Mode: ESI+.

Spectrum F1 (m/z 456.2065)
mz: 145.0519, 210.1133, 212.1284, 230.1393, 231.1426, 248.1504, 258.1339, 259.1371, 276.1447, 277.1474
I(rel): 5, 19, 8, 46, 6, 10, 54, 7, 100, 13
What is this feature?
Ion C18H34NO12+, likely [M+H]+ of C18H33NO12; structure open. Confidence 0.99. Retention 0.4 min.
Possible structures for C18H33NO12 [M+H]+ (probability): CC(C)CC(NCC1(O)OCC(O)C(OC2OC(CO)C(O)C(O)C2O)C1O)C(=O)O (10%) | other (90%)
Annotated peaks: 276.1447: C12H22NO6+ | 258.1339: C12H20NO5+ | 248.1504: C11H22NO5+ | 230.1393: C11H20NO4+ | 212.1284: C11H18NO3+ | 210.1133: C11H16NO3+

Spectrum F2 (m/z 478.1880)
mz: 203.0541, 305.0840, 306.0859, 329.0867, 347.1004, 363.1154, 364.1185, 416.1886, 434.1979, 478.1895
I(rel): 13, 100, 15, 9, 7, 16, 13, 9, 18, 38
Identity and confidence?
Ion C18H33NNaO12+, likely [M+Na]+ of C18H33NO12; structure open. Confidence 0.94. Retention 0.4 min.
Annotated peaks: 478.1895: C18H33NNaO12+ (precursor) | 434.1979: C17H33NNaO10+ (loss of CO2) | 416.1886: C17H31NNaO9+ (loss of CH2O3) | 305.0840: C10H18NaO9+ | 203.0541: C8H11O6+

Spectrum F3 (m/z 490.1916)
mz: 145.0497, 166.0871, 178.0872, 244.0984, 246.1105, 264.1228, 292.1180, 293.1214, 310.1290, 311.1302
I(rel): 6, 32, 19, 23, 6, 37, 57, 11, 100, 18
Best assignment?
Ion C21H32NO12+, likely [M+H]+ of C21H31NO12; structure open. Class: Carboxylic acids and derivatives. Confidence 0.98. Retention 0.4 min.
Possible structures for C21H31NO12 [M+H]+ (probability): O=C(O)C(Cc1ccccc1)NCC1(O)OCC(O)C(OC2OC(CO)C(O)C(O)C2O)C1O (24%) | O=C(O)C(Cc1ccccc1)NCC1(O)OC(CO)C(OC2OC(CO)C(O)C(O)C2O)C1O (in silico) (6%) | other (70%)
Annotated peaks: 310.1290: C15H20NO6+ | 292.1180: C15H18NO5+ | 264.1228: C14H18NO4+ | 178.0872: C10H12NO2+ | 166.0871: C9H12NO2+ | 145.0497: C6H9O4+

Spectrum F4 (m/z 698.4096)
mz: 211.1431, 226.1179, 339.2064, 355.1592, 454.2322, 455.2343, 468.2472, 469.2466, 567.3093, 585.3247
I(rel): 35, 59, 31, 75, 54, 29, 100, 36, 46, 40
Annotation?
Ion C32H56N7O10+, likely [M+H]+ of C32H55N7O10; structure open. Class: Carboxylic acids and derivatives. Confidence 0.94. Retention 3.6 min.
Annotated peaks: 567.3093: C26H43N6O8+ | 468.2472: C21H34N5O7+ | 455.2343: C17H35N4O10+ | 454.2322: C20H32N5O7+ | 339.2064: C21H27N2O2+ | 226.1179: C10H16N3O3+ | 211.1431: C11H19N2O2+

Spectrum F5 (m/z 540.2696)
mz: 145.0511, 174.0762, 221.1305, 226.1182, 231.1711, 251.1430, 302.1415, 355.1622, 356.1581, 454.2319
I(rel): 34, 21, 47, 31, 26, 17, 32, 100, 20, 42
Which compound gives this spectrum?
Unassigned. Retention 3.8 min.

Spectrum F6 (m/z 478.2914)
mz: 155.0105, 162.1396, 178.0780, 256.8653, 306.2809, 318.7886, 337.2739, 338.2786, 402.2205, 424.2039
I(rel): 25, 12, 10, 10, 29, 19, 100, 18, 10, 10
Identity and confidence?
lysophosphatidylethanolamine; LPE 18:2; C23H44NO7P; [M+H]+. Retention 7.8 min.
Annotated peaks: 337.2739: C21H37O3+ | 306.2809: C20H36NO+ | 155.0105: C3H8O5P+

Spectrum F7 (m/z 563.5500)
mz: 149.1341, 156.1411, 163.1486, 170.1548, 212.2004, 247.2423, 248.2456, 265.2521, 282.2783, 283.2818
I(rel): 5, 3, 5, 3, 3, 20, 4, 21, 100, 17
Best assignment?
The ion is C36H71N2O2+. Confidence 1.00. Retention 10.1 min.
Annotated peaks: 282.2783: C18H36NO+ | 265.2521: C18H33O+ | 247.2423: C18H31+ | 163.1486: C12H19+

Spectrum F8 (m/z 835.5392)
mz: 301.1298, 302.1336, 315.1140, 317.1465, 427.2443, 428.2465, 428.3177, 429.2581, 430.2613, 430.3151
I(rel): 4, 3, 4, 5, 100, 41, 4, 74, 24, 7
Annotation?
The ion is C48H76NaO10+. Confidence 0.94. Retention 10.4 min.
Possible structures for C24H38O5 [2M+Na]+ (probability): 7-Ketodeoxycholic acid, CC(CCC(=O)O)C1CCC2C3C(=O)CC4CC(O)CCC4(C)C3CC(O)C12C (21%) | 3alpha,6beta,7beta-Trihydroxy-5beta-chol-22-en-24-oic Acid, CC(C=CC(=O)O)C1CCC2C3C(O)C(O)C4CC(O)CCC4(C)C3CCC12C (8%) | 2beta,3beta-Dihydroxy-6-oxo-5alpha-cholan-24-oic Acid, CC(CCC(=O)O)C1CCC2C3CC(=O)C4CC(O)C(O)CC4(C)C3CCC12C (3%) | other (68%)

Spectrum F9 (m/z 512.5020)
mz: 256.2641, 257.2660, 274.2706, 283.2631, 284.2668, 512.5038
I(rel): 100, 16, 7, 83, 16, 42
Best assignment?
The ion is C32H66NO3+. Confidence 0.94. Retention 10.8 min.
Annotated peaks: 512.5038: C32H66NO3+ (precursor) | 283.2631: C18H35O2+ | 256.2641: C16H34NO+

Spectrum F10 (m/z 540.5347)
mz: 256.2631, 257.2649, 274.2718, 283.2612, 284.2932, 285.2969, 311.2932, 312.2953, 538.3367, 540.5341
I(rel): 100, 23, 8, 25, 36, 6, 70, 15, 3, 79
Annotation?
The ion is C34H70NO3+. Confidence 0.99. Retention 11.2 min.
Annotated peaks: 540.5341: C34H70NO3+ (precursor) | 311.2932: C20H39O2+ | 284.2932: C18H38NO+ | 283.2612: C18H35O2+ | 256.2631: C16H34NO+

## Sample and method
Preparation in this study: Culture on 10% cheese curd agar 3 days, acetonitrile extraction with sonication 1 h, dried, redissolved in methanol; UPLC C18, water/ACN 0.1% formic acid gradient 10-100% B; Bruker compact or Impact II qTOF.
Method: Bruker compact qTOF, 90% methanol
Extract: acetonitrile
Run type: medium control
Medium: 10% cheese curd agar
Dataset: 20200311 Pseudomonas psychrophila sp JB418 MS2
